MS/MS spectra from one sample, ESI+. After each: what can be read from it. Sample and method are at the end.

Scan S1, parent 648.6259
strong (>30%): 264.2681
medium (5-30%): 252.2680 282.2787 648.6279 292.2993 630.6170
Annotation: Level 3: Cer 18:1;O2/24:1 | C42H81NO3 | [M+H]+. Retention time: 62.7 min.
Peaks: 648.6279 precursor; 630.6170 C42H80NO2+; 292.2993 C20H38N+; 282.2787 C18H36NO+; 264.2681 C18H34N+; 252.2680 C17H34N+

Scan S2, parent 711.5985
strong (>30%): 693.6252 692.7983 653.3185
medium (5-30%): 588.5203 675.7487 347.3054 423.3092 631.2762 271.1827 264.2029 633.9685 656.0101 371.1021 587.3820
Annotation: Not annotated. Retention time: 63.1 min.

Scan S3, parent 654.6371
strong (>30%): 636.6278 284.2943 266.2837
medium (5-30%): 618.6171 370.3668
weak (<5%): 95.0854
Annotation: Likely formula C41H83NO4 ([M+H]+, ion C41H84NO4+). Likely class: Sphingolipids. Confidence 1.00. Retention time: 62.5 min.
Peaks: 636.6278 C41H82NO3+; 618.6171 C41H80NO2+; 370.3668 C23H48NO2+; 284.2943 C18H38NO+; 266.2837 C18H36N+; 95.0854 C7H11+

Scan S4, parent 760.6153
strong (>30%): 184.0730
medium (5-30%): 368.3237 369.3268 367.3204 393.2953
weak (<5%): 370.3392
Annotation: Lipid: PC O-35:1 (C43H86NO7P, [M+H]+). Retention time: 62.5 min.
Peaks: 367.3204 C23H43O3+; 184.0730 C5H15NO4P+

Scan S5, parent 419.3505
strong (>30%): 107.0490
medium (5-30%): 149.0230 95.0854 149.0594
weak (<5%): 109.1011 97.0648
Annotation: Likely formula C27H46O3 ([M+H]+, ion C27H47O3+). Confidence 0.97. Retention time: 62.1 min.
Structure candidates for C27H46O3 [M+H]+, most likely first: octadecyl 3-(4-hydroxyphenyl)propanoate, CCCCCCCCCCCCCCCCCCOC(=O)CCc1ccc(O)cc1: 0.33; 21-(4-hydroxyphenyl)henicosanoic acid, O=C(O)CCCCCCCCCCCCCCCCCCCCc1ccc(O)cc1: 0.03; 3-(4-octadecoxyphenyl)propanoic acid, CCCCCCCCCCCCCCCCCCOc1ccc(CCC(=O)O)cc1: 0.03; none of these: 0.61
Peaks: 149.0594 C9H9O2+; 109.1011 C8H13+; 107.0490 C7H7O+; 97.0648 C6H9O+; 95.0854 C7H11+

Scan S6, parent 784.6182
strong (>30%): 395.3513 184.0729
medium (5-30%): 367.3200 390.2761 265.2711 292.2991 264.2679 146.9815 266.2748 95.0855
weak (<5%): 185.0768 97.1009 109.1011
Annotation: Likely formula C45H86NO7P ([M+H]+, ion C45H87NO7P+). Likely class: Glycerophospholipids. Confidence 0.97. Retention time: 62.4 min.
Peaks: 395.3513 C25H47O3+; 390.2761 C20H41NO4P+; 367.3200 C23H43O3+; 292.2991 C20H38N+; 264.2679 C18H34N+; 184.0729 C5H15NO4P+; 109.1011 C8H13+; 97.1009 C7H13+; 95.0855 C7H11+

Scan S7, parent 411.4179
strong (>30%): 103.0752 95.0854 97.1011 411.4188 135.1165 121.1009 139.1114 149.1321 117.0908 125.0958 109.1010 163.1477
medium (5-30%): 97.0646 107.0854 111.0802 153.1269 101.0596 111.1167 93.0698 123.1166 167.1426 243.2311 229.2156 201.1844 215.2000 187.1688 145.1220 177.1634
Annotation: Likely formula C27H54O2 ([M+H]+, ion C27H55O2+). Likely class: Fatty Acyls. Confidence 0.91. Retention time: 62.7 min.
Structure candidates for C27H54O2 [M+H]+, most likely first: Methyl hexacosanoate, CCCCCCCCCCCCCCCCCCCCCCCCCC(=O)OC: 0.33; 3-methylbutyl docosanoate, CCCCCCCCCCCCCCCCCCCCCC(=O)OCCC(C)C: 0.03; none of these: 0.64
Peaks: 411.4188 precursor; 243.2311 C15H31O2+; 229.2156 C14H29O2+; 215.2000 C13H27O2+; 201.1844 C12H25O2+; 187.1688 C11H23O2+; 177.1634 C13H21+; 167.1426 C11H19O+; 163.1477 C12H19+; 153.1269 C10H17O+; 149.1321 C11H17+; 145.1220 C8H17O2+; 139.1114 C9H15O+; 135.1165 C10H15+; 125.0958 C8H13O+; 123.1166 C9H15+; 121.1009 C9H13+; 117.0908 C6H13O2+; 111.1167 C8H15+; 111.0802 C7H11O+; 109.1010 C8H13+; 107.0854 C8H11+; 103.0752 C5H11O2+; 101.0596 C5H9O2+; 97.1011 C7H13+; 97.0646 C6H9O+; 95.0854 C7H11+; 93.0698 C7H9+

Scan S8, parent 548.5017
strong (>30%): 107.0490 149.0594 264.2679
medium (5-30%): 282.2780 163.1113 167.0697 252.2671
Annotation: Level 3: Cer 18:1;O2/17:2 | C35H65NO3 | [M+H]+. Double-bond positions are not determined. Retention time: 62.0 min.
Peaks: 282.2780 C18H36NO+; 264.2679 C18H34N+; 252.2671 C17H34N+; 167.0697 C9H11O3+; 163.1113 C11H15O+; 149.0594 C9H9O2+; 107.0490 C7H7O+

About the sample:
Source: Mus musculus
Acquired on: LTQ Orbitrap Velos
Run details: material: brain cortex; time: 1 days; treatment: mock (PBS); extract: MPLEx chloroform/methanol, lipid phase; strain: C57BL/6J; method: LC-MS/MS lipidomics, positive mode, C18 150 mm
Study: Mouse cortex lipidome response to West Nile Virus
Tags: omics, lipidomics, WNV
